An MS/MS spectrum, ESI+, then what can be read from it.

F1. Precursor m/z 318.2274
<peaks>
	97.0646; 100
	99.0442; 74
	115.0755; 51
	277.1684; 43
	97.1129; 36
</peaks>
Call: Ion formula C16H32NO5+; adduct and structure open. Observed at 814 s. Energy setting: 30.
Peaks: 97.0646 C6H9O+; 99.0442 C5H7O2+; 115.0755 C6H11O2+

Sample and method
Sample origin: Caenorhabditis elegans
MS platform: Thermo Orbitrap ID-X Tribrid
Study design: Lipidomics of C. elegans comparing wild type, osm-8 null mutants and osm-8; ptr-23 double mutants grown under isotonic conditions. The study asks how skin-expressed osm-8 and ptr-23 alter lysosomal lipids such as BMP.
Sample metadata: time: day 1 adult; medium: NGM plates with OP50, 51 mM NaCl; material: whole worms (day 1 adults); genotype: osm-8(dr170) mutant; method: positive mode lipidomics, C18
Dataset: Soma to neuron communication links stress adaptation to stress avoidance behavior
